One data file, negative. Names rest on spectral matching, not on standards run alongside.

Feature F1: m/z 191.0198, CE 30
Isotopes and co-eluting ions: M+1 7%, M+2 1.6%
> 57.035:4.1% C3H5O-
> 85.029:24.8% C4H5O2-
> 87.009:37.7% C3H3O3-
> 102.949:20.7%
> 111.009:100.0% C5H3O3- loss of CH4O4
> 129.019:9.2% C5H5O4- loss of CH2O3
> 130.998:2.3%
> 146.939:5.7%
> 173.009:2.6% C6H5O6- loss of H2O
> 191.020:16.3% precursor
ID: C6H8O7, seen as [M-H]-. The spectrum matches Citric acid, O=C(O)CC(O)(CC(=O)O)C(=O)O (MSI level 2). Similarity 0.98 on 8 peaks. Retention 89 s.

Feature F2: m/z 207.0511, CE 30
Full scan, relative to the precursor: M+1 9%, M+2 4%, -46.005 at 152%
> 59.014:25.5% C2H3O2-
> 73.029:74.3% C3H5O2-
> 89.025:7.6% C3H5O3-
> 101.025:6.1% C4H5O3-
> 101.941:17.4%
> 117.936:8.1%
> 133.051:16.4% C5H9O4- loss of C2H2O3
> 145.931:11.9%
> 161.046:100.0% C6H9O5- loss of CH2O2
> 162.983:11.2%
ID: Ion formula C7H11O7-; adduct and structure open. Confidence 1.00. Retention 90 s.

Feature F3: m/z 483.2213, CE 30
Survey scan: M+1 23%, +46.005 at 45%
> 88.041:21.8% C3H6NO2-
> 110.025:60.2% C5H4NO2-
> 145.062:7.6% C5H9N2O3-
> 185.093:9.6% C8H13N2O3-
> 214.120:13.0% C9H16N3O3-
> 224.103:7.0% C10H14N3O3-
> 258.108:21.7% C8H14N6O4-•
> 283.143:10.3% C14H21NO5-•
> 355.164:19.8% C17H25NO7-•
> 483.220:100.0% precursor
ID: Ion C20H31N6O8-, likely [M-H]- of C20H32N6O8; structure open. Class: Polypeptides. Confidence 0.98. Retention 90 s.

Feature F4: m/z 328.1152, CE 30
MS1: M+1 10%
> 88.040:8.2% C3H6NO2-
> 114.056:15.3% C5H8NO2-
> 127.052:8.5% C5H7N2O2-
> 128.035:100.0% C5H6NO3-
> 199.073:7.0% C8H11N2O4-
> 212.104:23.4% C9H14N3O3-
> 213.108:7.6%
> 238.084:6.7% C10H12N3O4- loss of C3H6O3
> 239.068:11.5% C10H11N2O5- loss of C3H7NO2
> 266.114:6.7% C12H16N3O4- loss of CH2O3
ID: Ion C13H18N3O7-, likely [M-H]- of C13H19N3O7; structure open. Confidence 0.98. Retention 91 s.
Chance of each structure for C13H19N3O7 [M-H]-: 0.11 CC(NC(=O)C(CCC(=O)O)NC(=O)C1CCC(=O)N1)C(=O)O (in silico); 0.89 not listed

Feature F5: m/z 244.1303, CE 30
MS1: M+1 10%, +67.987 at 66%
> 74.025:6.1% C2H4NO2-
> 87.056:4.6% C3H7N2O-
> 88.040:6.1% C3H6NO2-
> 101.072:30.3% C4H9N2O-
> 112.077:3.2%
> 116.072:81.7% C5H10NO2-
> 127.051:29.9% C5H7N2O2-
> 129.103:28.0% C6H13N2O-
> 200.140:93.3% C9H18N3O2- loss of CO2
> 244.130:100.0% precursor
ID: Ion formula C10H18N3O4-; adduct and structure open. Possibly formed in the source. Confidence 1.00. Retention 91 s.

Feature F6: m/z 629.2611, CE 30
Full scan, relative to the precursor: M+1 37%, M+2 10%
> 128.035:87.0% C5H6NO3-
> 225.088:18.7%
> 238.119:27.4%
> 261.090:42.3%
> 479.226:34.7% C21H31N6O7-
> 521.273:87.4% C24H37N6O7-
> 538.238:28.8%
> 585.236:22.1% C24H37N6O9S- loss of C2H4O
> 614.239:43.2% C25H38N6O10S-•
> 629.262:100.0% precursor
ID: Ion C26H41N6O10S-, likely [M-H]- of C26H42N6O10S; structure open. Class: Polypeptides. Confidence 0.96. Retention 92 s.
Chance of each structure for C26H42N6O10S [M-H]-: 0.21 CS(=O)CCC(NC(=O)C1CCCN1C(=O)C(CCC(=O)O)NC(=O)C(CCCCN)NC(=O)C1CCC(=O)N1)C(=O)O (in silico); 0.79 not listed

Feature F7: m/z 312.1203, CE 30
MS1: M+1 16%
> 74.025:100.0% C2H4NO2-
> 104.036:21.5% C3H6NO3-
> 111.020:13.3% C4H3N2O2-
> 141.067:14.5% C6H9N2O2-
> 179.046:25.0% C8H7N2O3-
> 181.098:28.8% C9H13N2O2-
> 207.077:30.8% C10H11N2O3-
> 250.120:29.2% C12H16N3O3- loss of CH2O3
> 282.109:60.1% C12H16N3O5- loss of CH2O
> 312.121:24.2% precursor
ID: Ion C13H18N3O6-, likely [M-H]- of C13H19N3O6; structure open. Confidence 0.99. Retention 92 s.
Chance of each structure for C13H19N3O6 [M-H]-: 0.14 O=C1CCC(C(=O)N2CCCC2C(=O)NC(CO)C(=O)O)N1 (in silico); 0.06 O=C(CCC1NC(=O)C2CCCN2C1=O)NC(CO)C(=O)O (in silico); 0.80 not listed

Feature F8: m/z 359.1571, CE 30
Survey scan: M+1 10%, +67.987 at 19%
> 88.041:23.2% C3H6NO2-
> 145.062:20.5% C5H9N2O3-
> 168.031:40.2% C7H6NO4-
> 172.110:25.6% C7H14N3O2-
> 243.146:19.5% C10H19N4O3-
> 253.083:100.0% C11H13N2O5-
> 267.098:53.3% C12H15N2O5- loss of C2H8N2O2
> 315.167:37.0% C13H23N4O5- loss of CO2
> 324.121:41.0% C14H18N3O6- loss of H2O + NH3
> 341.146:29.5% C14H21N4O6- loss of H2O
ID: Ion C14H23N4O7-, likely [M-H]- of C14H24N4O7; structure open. Confidence 0.97. Retention 92 s.

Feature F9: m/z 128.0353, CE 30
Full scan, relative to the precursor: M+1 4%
> 41.999:1.3% CNO- loss of C4H6O2
> 57.035:1.2%
> 58.030:3.1% C2H4NO- loss of C3H2O2
> 83.991:0.7%
> 84.046:1.3% C4H6NO- loss of CO2
> 85.030:31.3% C4H5O2- loss of HNCO
> 101.024:0.7%
> 128.035:100.0% precursor
ID: Ion formula C5H6NO3-; adduct and structure open. Confidence 1.00. Retention 92 s.

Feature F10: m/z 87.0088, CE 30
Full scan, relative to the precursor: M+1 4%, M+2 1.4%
> 41.003:2.7% C2HO- loss of CH2O2
> 43.019:4.1% C2H3O- loss of CO2
> 59.014:0.9% C2H3O2- loss of CO
> 87.009:100.0% precursor
ID: Ion formula C3H3O3-; adduct and structure open. Confidence 1.00. Retention 93 s.

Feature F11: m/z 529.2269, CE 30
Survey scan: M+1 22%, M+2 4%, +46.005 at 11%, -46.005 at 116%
> 128.035:13.9% C5H6NO3-
> 131.046:7.8% C4H7N2O3-
> 167.046:11.8% C7H7N2O3-
> 184.073:9.1% C7H10N3O3-
> 185.094:7.8% C8H13N2O3-
> 299.136:17.2% C12H19N4O5-
> 467.191:60.4% C19H27N6O8- loss of C2H6O2
> 485.200:100.0% C19H29N6O9- loss of C2H4O
> 511.218:12.1%
> 529.226:75.4% precursor
ID: Ion formula C21H33N6O10-; adduct and structure open. Confidence 1.00. Retention 93 s.

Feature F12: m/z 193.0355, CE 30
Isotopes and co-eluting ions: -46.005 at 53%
> 44.998:100.0% CHO2-
> 85.030:13.8% C4H5O2-
> 87.009:11.1% C3H3O3-
> 102.934:13.1%
> 111.009:30.9% C5H3O3- loss of CH6O4
> 113.013:19.5%
> 129.019:13.4% C5H5O4- loss of CH2O2 + H2O
> 130.940:8.9%
> 147.030:10.4% C5H7O5- loss of CH2O2
> 148.902:9.7%
ID: Ion formula C6H9O7-; adduct and structure open. Confidence 1.00. Retention 93 s.

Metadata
Species: Lacticaseibacillus casei
Mass spectrometer: Thermo Orbitrap Exploris 120
Preparation in this study: Cells grown overnight in MRS, treated with 1.5 mM H2O2 for 2 h at 37 C, washed, pelleted. UPLC (HSS T3 reversed phase) with Orbitrap Exploris 120, positive and negative modes, DDA.
Method: negative ion mode, reversed phase
Dose: 1.5 mM
Time: 2 hours
Genotype: wild type
Medium: MRS
Material: bacterial cells
Treatment: hydrogen peroxide oxidative stress
Dataset: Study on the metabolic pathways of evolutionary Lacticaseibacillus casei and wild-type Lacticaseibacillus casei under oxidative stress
